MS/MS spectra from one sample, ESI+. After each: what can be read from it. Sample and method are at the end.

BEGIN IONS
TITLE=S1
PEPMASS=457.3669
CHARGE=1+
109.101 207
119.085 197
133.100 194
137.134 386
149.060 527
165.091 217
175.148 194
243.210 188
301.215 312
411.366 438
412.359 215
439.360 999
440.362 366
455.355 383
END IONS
Ion formula C30H49O3+; adduct and structure open. Likely class: Prenol lipids. RT = 540 s.
Assigned peaks: 439.360 = C30H47O2+ loss of H2O; 411.366 = C29H47O+ loss of CH2O2; 301.215 = C20H29O2+; 243.210 = C18H27+; 175.148 = C13H19+; 165.091 = C10H13O2+; 149.060 = C9H9O2+; 137.134 = C10H17+; 133.100 = C10H13+; 119.085 = C9H11+; 109.101 = C8H13+

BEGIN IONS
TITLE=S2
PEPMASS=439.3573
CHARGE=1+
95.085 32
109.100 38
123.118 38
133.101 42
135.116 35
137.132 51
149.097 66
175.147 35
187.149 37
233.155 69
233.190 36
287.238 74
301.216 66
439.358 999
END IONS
Ion C30H47O2+, likely [M+H]+ of C30H46O2; structure open. Likely class: Prenol lipids. RT = 549 s.
Ranked candidates for C30H46O2 [M+H]+: Olean-12-ene-3,11-dione, CC1(C)CCC2(C)CCC3(C)C(=CC(=O)C4C5(C)CCC(=O)C(C)(C)C5CCC43C)C2C1 (0.08); CC1CCC2(C)CCC3(C)C(=CC(=O)C4C5(C)CCC(=O)C(C)(C)C5CCC43C)C2C1C (0.06); CC1(CO)CCC2(C)CCC3(C)C(=CC(=O)C4C5(C)CC=CC(C)(C)C5CCC43C)C2C1 (0.06); other (0.80)
Assigned peaks: 439.358 = C30H47O2+ (precursor); 301.216 = C20H29O2+; 287.238 = C20H31O+; 233.190 = C16H25O+; 233.155 = C15H21O2+; 187.149 = C14H19+; 175.147 = C13H19+; 149.097 = C10H13O+; 137.132 = C10H17+; 135.116 = C10H15+; 133.101 = C10H13+; 123.118 = C9H15+; 109.100 = C8H13+; 95.085 = C7H11+

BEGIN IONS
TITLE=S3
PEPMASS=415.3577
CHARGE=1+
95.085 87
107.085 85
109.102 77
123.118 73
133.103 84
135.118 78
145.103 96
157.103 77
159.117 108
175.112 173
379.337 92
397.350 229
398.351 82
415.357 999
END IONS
Ion C28H47O2+, likely [M+H]+ of C28H46O2; structure open. Likely class: Steroids and steroid derivatives. RT = 551 s.
Ranked candidates for C28H46O2 [M+H]+: 7-Ketocampesterol, CC(C)C(C)CCC(C)C1CCC2C3C(=O)C=C4CC(O)CCC4(C)C3CCC12C (0.23); CCC(CCCC1CCC2C3C(=O)C=C4CC(O)CCC4(C)C3CCC12C)C(C)C (0.12); CC(CCCC(C)(C)C)C1CCC2C3C(=O)C=C4CC(O)CCC4(C)C3CCC12C (0.06); other (0.59)
Assigned peaks: 415.357 = C28H47O2+ (precursor); 397.350 = C28H45O+ loss of H2O; 379.337 = C28H43+ loss of 2 H2O; 175.112 = C12H15O+; 159.117 = C12H15+; 157.103 = C12H13+; 145.103 = C11H13+; 135.118 = C10H15+; 133.103 = C10H13+; 123.118 = C9H15+; 109.102 = C8H13+; 107.085 = C8H11+; 95.085 = C7H11+

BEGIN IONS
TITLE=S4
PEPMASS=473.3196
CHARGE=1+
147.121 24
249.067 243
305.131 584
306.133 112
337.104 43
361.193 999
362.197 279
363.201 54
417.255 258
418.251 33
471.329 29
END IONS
Ion C29H46O3P+, likely [M+H]+ of C29H45O3P; structure open. Likely class: Benzene and substituted derivatives. RT = 560 s.
Ranked candidates for C29H45O3P [M+H]+: CC(C)(C)c1ccc(OP(C)(=O)Oc2ccc(C(C)(C)C)cc2C(C)(C)C)c(C(C)(C)C)c1 (0.25); bis(2,4-ditert-butylphenyl) methyl phosphite, COP(Oc1ccc(C(C)(C)C)cc1C(C)(C)C)Oc1ccc(C(C)(C)C)cc1C(C)(C)C (0.14); Cc1cc(C(C)(C)C)c(OP(O)Oc2ccc(C(C)(C)C)cc2C(C)(C)C)c(C(C)(C)C)c1 (0.11); other (0.50)
Assigned peaks: 417.255 = C25H38O3P+ loss of C4H8; 361.193 = C21H30O3P+; 305.131 = C17H22O3P+; 249.067 = C13H14O3P+

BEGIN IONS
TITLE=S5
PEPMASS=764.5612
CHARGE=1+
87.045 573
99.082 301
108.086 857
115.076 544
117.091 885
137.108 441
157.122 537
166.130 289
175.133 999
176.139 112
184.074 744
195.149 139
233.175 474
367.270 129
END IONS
Lipid: PC O-36:6 (C44H78NO7P, [M+H]+). Only the total of carbons and double bonds is known. RT = 581 s.
Assigned peaks: 233.175 = C12H25O4+; 184.074 = C5H15NO4P+; 175.133 = C9H19O3+; 157.122 = C9H17O2+; 117.091 = C6H13O2+; 115.076 = C6H11O2+; 99.082 = C6H11O+; 87.045 = C4H7O2+

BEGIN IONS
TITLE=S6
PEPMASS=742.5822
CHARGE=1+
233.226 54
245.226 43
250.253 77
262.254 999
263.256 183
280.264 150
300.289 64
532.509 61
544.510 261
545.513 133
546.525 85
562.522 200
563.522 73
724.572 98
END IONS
Ion C42H80NO9+, likely [M+H]+ of C42H79NO9; structure open. Likely class: Sphingolipids. RT = 600 s.
Assigned peaks: 724.572 = C42H78NO8+ loss of H2O; 562.522 = C36H68NO3+; 546.525 = C36H68NO2+; 544.510 = C36H66NO2+; 532.509 = C35H66NO2+; 300.289 = C18H38NO2+; 280.264 = C18H34NO+; 262.254 = C18H32N+; 250.253 = C17H32N+; 245.226 = C18H29+; 233.226 = C17H29+

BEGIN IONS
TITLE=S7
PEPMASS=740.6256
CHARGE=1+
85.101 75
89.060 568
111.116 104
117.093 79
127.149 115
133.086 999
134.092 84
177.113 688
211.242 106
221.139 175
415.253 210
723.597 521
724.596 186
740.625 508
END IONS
Ion C40H86NO10+, likely [M+NH4]+ of C40H82O10; structure open. Likely class: Organooxygen compounds. RT = 633 s.
Ranked candidates for C40H82O10 [M+NH4]+: CCCCCCCCCCCCCCCCCCCCCCOCCOCCOCCOCCOCCOCCOCCOCCOCCO (in silico) (0.12); other (0.88)
Assigned peaks: 740.625 = C40H86NO10+ (precursor); 724.596 = C39H82NO10+ loss of CH4; 723.597 = C40H83O10+ loss of NH3; 415.253 = C18H39O10+; 211.242 = C15H31+; 127.149 = C9H19+; 117.093 = C6H13O2+; 111.116 = C8H15+; 85.101 = C6H13+

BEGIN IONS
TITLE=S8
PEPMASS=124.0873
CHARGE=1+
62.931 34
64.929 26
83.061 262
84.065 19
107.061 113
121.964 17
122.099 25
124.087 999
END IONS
Ion formula C6H10N3+; adduct and structure open. Likely class: Diazines. RT = 731 s.
Assigned peaks: 124.087 = C6H10N3+ (precursor); 107.061 = C6H7N2+ loss of NH3; 83.061 = C4H7N2+ loss of C2H3N

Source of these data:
Sample origin: Homo sapiens
Instrument: maXis
Preparation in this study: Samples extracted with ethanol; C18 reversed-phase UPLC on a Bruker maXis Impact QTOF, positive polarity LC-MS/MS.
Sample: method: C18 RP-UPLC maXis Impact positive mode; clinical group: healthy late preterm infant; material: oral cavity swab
